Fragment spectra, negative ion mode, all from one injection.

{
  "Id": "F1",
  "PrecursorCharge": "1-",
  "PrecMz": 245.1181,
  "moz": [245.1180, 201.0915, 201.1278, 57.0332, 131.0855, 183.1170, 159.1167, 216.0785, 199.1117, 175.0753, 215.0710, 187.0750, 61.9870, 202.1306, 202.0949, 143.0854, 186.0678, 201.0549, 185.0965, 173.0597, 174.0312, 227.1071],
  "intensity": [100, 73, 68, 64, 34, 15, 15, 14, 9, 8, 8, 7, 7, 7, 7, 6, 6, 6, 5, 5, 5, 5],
  "label": ["precursor", "C13H13O2- (loss of C2H4O)", "C14H17O- (loss of CO2)", "", "", "", "", "C13H12O3-•", "", "", "C13H11O3- (loss of C2H6)", "", "", "", "", "", "", "", "C13H13O- (loss of C2H4O2)", "", "", "C15H15O2- (loss of H2O)"]
}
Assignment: Ion formula C15H17O3-; adduct and structure open. Confidence 1.00. CE 27.5.

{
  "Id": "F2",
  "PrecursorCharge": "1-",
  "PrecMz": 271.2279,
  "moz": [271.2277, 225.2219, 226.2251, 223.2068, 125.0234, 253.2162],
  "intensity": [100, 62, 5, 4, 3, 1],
  "label": ["precursor", "C15H29O- (loss of CH2O2)", "", "C15H27O- (loss of CH4O2)", "", ""]
}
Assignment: Ion formula C16H31O3-; adduct and structure open. Likely class: Fatty Acyls. Confidence 1.00. CE 27.5.

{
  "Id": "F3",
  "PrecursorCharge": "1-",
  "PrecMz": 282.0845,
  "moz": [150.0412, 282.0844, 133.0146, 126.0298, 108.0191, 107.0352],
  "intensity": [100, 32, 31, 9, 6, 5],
  "label": ["C4H8NO5- (loss of C6H4N4)", "precursor", "C4H5O5- (loss of C6H7N5)", "", "", "C3H7O4- (loss of C7H5N5O)"]
}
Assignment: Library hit: Guanosine; C10H13N5O5; [M-H]-; C1(O)C(CO)OC(n2cnc3c(O)nc(=N)[nH]c32)C1O. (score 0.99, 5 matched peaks). CE 27.5.

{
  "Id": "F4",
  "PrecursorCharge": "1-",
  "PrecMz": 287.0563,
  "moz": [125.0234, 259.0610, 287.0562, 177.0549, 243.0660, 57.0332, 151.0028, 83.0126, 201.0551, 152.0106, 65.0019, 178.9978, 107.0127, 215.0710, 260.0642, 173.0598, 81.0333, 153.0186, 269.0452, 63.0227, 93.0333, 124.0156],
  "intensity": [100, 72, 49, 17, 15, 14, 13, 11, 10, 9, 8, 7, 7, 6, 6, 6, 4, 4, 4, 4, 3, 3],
  "label": ["", "C14H11O5- (loss of CO)", "precursor", "", "C14H11O4- (loss of CO2)", "", "", "", "C12H9O3- (loss of C3H2O3)", "", "", "", "", "C13H11O3- (loss of C2O3)", "", "", "", "C7H5O4- (loss of C8H6O2)", "C15H9O5- (loss of H2O)", "", "", ""]
}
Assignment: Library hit: Dihydrokaempferol; C15H12O6; [M-H]-; O=C1c2c(O)cc(O)cc2OC(c2ccc(O)cc2)C1O. Ambiguous: Maesopsin (O=C1c2c(O)cc(O)cc2OC1(O)Cc1ccc(O)cc1) fits too. Compound class: Phenylpropanoids and polyketides > Flavonoids. CE 27.5.

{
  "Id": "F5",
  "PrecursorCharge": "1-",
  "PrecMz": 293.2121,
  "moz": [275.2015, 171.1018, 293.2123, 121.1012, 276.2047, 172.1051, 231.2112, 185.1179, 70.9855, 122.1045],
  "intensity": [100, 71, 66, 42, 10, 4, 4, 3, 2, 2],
  "label": ["C18H27O2- (loss of H2O)", "", "precursor", "", "", "", "C17H27- (loss of CH2O3)", "C10H17O3- (loss of C8H12)", "", ""]
}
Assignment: C18H30O3, seen as [M-H]-: FA 18:3;O. The places of the oxygens and of any double bond are not determined. Compound class: fatty acid. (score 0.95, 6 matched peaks). CE 27.5.

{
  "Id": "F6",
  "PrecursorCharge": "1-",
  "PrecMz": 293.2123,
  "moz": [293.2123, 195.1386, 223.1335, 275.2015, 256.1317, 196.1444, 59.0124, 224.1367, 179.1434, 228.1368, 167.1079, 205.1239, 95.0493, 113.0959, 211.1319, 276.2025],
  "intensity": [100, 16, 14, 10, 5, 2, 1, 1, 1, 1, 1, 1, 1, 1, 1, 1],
  "label": ["precursor", "C12H19O2- (loss of C6H10O)", "C13H19O3- (loss of C5H10)", "C18H27O2- (loss of H2O)", "", "", "", "", "C12H19O- (loss of C6H10O2)", "", "", "", "", "", "", ""]
}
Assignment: C18H30O3, seen as [M-H]-: FA 18:3;O. Class: fatty acid. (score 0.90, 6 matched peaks). CE 27.5.

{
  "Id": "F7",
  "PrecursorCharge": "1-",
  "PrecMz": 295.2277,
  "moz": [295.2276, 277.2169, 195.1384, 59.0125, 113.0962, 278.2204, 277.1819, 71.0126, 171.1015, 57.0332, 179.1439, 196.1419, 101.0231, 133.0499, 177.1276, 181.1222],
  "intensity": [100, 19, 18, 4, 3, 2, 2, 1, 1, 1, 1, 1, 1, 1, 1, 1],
  "label": ["precursor", "C18H29O2- (loss of H2O)", "C12H19O2- (loss of C6H12O)", "", "", "", "", "", "", "", "C12H19O- (loss of C6H12O2)", "", "", "", "", ""]
}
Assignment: FA 18:2;O, C18H32O3, [M-H]- (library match). Class: fatty acid. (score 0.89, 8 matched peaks). CE 27.5.

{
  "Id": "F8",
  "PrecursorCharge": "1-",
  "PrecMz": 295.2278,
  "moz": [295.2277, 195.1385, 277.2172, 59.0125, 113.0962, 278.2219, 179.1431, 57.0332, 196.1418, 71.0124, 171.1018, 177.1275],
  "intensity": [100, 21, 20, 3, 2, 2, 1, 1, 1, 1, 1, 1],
  "label": ["precursor", "C12H19O2- (loss of C6H12O)", "C18H29O2- (loss of H2O)", "", "", "", "", "", "", "", "", ""]
}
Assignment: C18H32O3, seen as [M-H]-: FA 18:2;O. The places of the oxygens and of any double bond are not determined. Belongs to fatty acid. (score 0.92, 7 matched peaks). CE 27.5.

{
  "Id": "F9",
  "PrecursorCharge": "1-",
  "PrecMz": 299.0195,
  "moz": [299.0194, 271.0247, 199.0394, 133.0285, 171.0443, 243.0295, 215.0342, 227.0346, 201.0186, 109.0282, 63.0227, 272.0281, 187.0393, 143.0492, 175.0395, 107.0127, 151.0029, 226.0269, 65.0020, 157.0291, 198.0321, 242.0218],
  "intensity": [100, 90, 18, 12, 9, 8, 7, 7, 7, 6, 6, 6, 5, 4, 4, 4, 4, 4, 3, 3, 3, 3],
  "label": ["precursor", "", "C12H7O3- (loss of C3O4)", "", "", "C13H7O5- (loss of C2O2)", "", "C13H7O4- (loss of C2O3)", "", "", "", "", "", "", "", "", "", "", "", "", "", ""]
}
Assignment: C15H7O7-; most likely C15H8O7 as [M-H]-. No structure assigned. Confidence 0.99. CE 27.5.
Structure candidates for C15H8O7 [M-H]-, most likely first: O=c1c2c(O)cc(O)cc2oc2oc3cc(O)c(O)cc3c12 (in silico): 0.12; Demethylwedelolactone, O=c1oc2cc(O)cc(O)c2c2oc3cc(O)c(O)cc3c12: 0.05; Isodemethylwedelolactone, O=c1oc2c(O)cc(O)cc2c2oc3cc(O)c(O)cc3c12: 0.04; something else: 0.79

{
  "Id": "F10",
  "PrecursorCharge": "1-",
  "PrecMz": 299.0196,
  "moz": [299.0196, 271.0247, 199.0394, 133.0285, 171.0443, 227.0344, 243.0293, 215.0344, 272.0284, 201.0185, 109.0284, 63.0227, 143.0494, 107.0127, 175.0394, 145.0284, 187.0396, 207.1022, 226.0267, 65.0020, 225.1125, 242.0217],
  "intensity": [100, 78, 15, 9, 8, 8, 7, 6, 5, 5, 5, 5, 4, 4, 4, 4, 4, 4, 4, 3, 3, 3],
  "label": ["precursor", "", "C12H7O3- (loss of C3O4)", "", "", "C13H7O4- (loss of C2O3)", "C13H7O5- (loss of C2O2)", "C12H7O4- (loss of C3O3)", "", "", "", "", "", "", "", "", "", "", "", "", "", ""]
}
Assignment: C15H7O7-; most likely C15H8O7 as [M-H]-. No structure assigned. Likely class: Isoflavonoids. Confidence 0.99. CE 27.5.
Structure candidates for C15H8O7 [M-H]-, most likely first: O=c1c2c(O)cc(O)cc2oc2oc3cc(O)c(O)cc3c12 (in silico): 0.12; Demethylwedelolactone, O=c1oc2cc(O)cc(O)c2c2oc3cc(O)c(O)cc3c12: 0.05; Isodemethylwedelolactone, O=c1oc2c(O)cc(O)cc2c2oc3cc(O)c(O)cc3c12: 0.04; something else: 0.79

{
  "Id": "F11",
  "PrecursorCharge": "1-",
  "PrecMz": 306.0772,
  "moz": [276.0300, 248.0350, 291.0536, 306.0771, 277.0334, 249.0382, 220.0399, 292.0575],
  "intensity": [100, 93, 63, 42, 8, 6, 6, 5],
  "label": ["", "", "C17H9NO4-•", "precursor", "", "", "", ""]
}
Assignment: C18H12NO4-; most likely C18H13NO4 as [M-H]-. No structure assigned. Confidence 0.99. CE 27.5.
Structure candidates for C18H13NO4 [M-H]-, most likely first: COc1cc2cc[nH]c3c4c(c(c1OC)c2=3)C=CC(=O)C(=O)C=4: 0.30; COc1cc2cc[nH]c3c4c(c(=O)c(c1OC)c2-3)=CC(=O)C=C4: 0.16; Norcepharadione B, COc1cc2c3c(cc4ccccc4c3c1OC)NC(=O)C2=O: 0.08; something else: 0.46

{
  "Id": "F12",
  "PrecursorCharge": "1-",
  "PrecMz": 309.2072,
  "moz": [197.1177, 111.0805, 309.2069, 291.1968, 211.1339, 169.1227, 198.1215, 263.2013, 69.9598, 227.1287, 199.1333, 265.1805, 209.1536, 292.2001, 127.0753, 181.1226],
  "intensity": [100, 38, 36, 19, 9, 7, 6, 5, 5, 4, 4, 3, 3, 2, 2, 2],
  "label": ["C11H17O3- (loss of C7H12O)", "", "precursor", "C18H27O3- (loss of H2O)", "C12H19O3- (loss of C6H10O)", "C10H17O2- (loss of C8H12O2)", "", "C17H27O2- (loss of CH2O2)", "", "C12H19O4- (loss of C6H10)", "", "", "", "", "", ""]
}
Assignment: Ion formula C18H29O4-; adduct and structure open. Confidence 1.00. CE 27.5.

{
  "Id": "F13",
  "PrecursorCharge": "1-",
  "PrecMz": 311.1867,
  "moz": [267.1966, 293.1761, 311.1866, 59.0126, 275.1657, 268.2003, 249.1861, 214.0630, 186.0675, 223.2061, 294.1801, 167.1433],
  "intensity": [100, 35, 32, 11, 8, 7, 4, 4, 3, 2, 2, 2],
  "label": ["C16H27O3- (loss of CO2)", "C17H25O4- (loss of H2O)", "precursor", "", "C17H23O3- (loss of 2 H2O)", "", "", "", "", "", "", ""]
}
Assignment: C17H27O5-; most likely C17H28O5 as [M-H]-. No structure assigned. Confidence 0.97. CE 27.5.
Structure candidates for C17H28O5 [M-H]-, most likely first: 11-(2-hydroxy-3,4-dimethyl-5-oxofuran-2-yl)undecanoic acid, CC1=C(C)C(O)(CCCCCCCCCCC(=O)O)OC1=O: 0.35; something else: 0.65

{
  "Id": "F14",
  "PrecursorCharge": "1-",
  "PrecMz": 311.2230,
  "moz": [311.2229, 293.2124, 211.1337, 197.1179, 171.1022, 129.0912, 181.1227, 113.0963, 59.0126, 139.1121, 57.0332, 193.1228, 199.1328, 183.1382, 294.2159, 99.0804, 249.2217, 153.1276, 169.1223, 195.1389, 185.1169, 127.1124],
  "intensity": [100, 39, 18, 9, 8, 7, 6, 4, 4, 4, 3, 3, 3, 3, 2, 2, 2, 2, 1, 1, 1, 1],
  "label": ["precursor", "C18H29O3- (loss of H2O)", "C12H19O3- (loss of C6H12O)", "C11H17O3- (loss of C7H14O)", "C9H15O3- (loss of C9H16O)", "", "C11H17O2- (loss of C7H14O2)", "", "", "C9H15O- (loss of C9H16O3)", "", "C12H17O2- (loss of C6H14O2)", "", "", "", "", "C17H29O- (loss of CH2O3)", "", "", "", "", ""]
}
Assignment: Ion formula C18H31O4-; adduct and structure open. Confidence 1.00. CE 27.5.

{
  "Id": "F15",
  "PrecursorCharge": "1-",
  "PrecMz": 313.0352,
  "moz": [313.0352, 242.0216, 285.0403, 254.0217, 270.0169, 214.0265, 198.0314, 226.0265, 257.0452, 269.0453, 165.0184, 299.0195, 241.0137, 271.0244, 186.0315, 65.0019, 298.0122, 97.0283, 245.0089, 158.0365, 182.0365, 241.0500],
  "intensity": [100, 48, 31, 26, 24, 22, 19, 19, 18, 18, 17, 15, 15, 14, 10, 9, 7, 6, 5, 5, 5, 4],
  "label": ["precursor", "", "C15H9O6- (loss of CO)", "", "", "", "", "", "C14H9O5- (loss of C2O2)", "C15H9O5- (loss of CO2)", "", "", "", "", "C11H6O3-•", "", "", "", "", "", "", "C14H9O4- (loss of C2O3)"]
}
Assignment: C16H9O7-; most likely C16H10O7 as [M-H]-. No structure assigned. Confidence 0.97. CE 27.5.

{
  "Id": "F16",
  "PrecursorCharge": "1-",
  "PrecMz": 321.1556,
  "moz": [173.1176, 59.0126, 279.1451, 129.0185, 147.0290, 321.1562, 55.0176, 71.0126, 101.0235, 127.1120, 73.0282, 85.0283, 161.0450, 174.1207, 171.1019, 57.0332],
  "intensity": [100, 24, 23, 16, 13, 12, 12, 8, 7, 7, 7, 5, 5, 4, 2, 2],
  "label": ["C9H17O3- (loss of C5H8O5)", "", "C12H23O7- (loss of C2H2O)", "", "", "precursor", "", "", "", "C8H15O- (loss of C6H10O7)", "", "", "C6H9O5- (loss of C8H16O3)", "", "", ""]
}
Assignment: C14H25O8-; most likely C14H26O8 as [M-H]-. No structure assigned. Confidence 0.99. CE 27.5.

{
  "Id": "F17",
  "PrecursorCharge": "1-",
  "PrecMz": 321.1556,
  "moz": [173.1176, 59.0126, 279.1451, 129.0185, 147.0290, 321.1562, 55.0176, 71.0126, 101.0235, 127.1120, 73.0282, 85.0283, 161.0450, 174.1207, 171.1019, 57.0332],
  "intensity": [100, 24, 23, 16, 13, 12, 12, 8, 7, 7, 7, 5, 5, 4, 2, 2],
  "label": ["C9H17O3- (loss of C5H8O5)", "", "C12H23O7- (loss of C2H2O)", "", "", "precursor", "", "", "", "C8H15O- (loss of C6H10O7)", "", "", "C6H9O5- (loss of C8H16O3)", "", "", ""]
}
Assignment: C14H25O8-; most likely C14H26O8 as [M-H]-. No structure assigned. Confidence 0.99. CE 27.5.

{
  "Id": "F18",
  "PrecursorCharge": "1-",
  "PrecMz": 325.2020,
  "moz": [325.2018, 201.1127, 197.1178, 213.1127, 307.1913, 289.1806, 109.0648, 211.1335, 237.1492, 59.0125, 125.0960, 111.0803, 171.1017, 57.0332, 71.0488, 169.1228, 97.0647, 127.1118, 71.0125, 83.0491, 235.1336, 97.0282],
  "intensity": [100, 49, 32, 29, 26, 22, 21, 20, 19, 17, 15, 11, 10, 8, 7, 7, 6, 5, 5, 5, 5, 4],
  "label": ["precursor", "C10H17O4- (loss of C8H12O)", "C11H17O3- (loss of C7H12O2)", "C11H17O4- (loss of C7H12O)", "C18H27O4- (loss of H2O)", "C18H25O3- (loss of 2 H2O)", "", "C12H19O3- (loss of C6H10O2)", "C14H21O3- (loss of C4H8O2)", "", "", "", "", "", "", "C10H17O2- (loss of C8H12O3)", "", "", "", "", "C14H19O3- (loss of C4H10O2)", ""]
}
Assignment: C18H29O5-; most likely C18H30O5 as [M-H]-. No structure assigned. Confidence 0.97. CE 27.5.

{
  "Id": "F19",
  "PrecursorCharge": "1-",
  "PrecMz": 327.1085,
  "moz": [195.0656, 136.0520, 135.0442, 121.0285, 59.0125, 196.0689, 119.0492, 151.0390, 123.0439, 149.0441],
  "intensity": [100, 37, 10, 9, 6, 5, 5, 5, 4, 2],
  "label": ["C10H11O4- (loss of C5H8O4)", "", "", "", "", "", "", "", "", ""]
}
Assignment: C15H19O8-; most likely C15H20O8 as [M-H]-. No structure assigned. Confidence 0.96. CE 27.5.

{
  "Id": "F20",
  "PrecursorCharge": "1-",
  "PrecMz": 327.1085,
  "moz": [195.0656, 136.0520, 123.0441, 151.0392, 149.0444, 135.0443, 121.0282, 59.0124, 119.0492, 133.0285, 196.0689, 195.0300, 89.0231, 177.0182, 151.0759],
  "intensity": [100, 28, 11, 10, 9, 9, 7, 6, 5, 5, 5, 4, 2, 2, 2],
  "label": ["C10H11O4- (loss of C5H8O4)", "", "", "C8H7O3- (loss of C7H12O5)", "", "", "", "", "", "", "", "C9H7O5- (loss of C6H12O3)", "", "", ""]
}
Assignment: C15H19O8-; most likely C15H20O8 as [M-H]-. No structure assigned. Confidence 0.96. CE 27.5.

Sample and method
Source given for the study: Liriodendron chinense
Acquired on: Q Exactive
Title: Reference metabolome of Liriodendron chinense, several tissues, redundant spectra removed
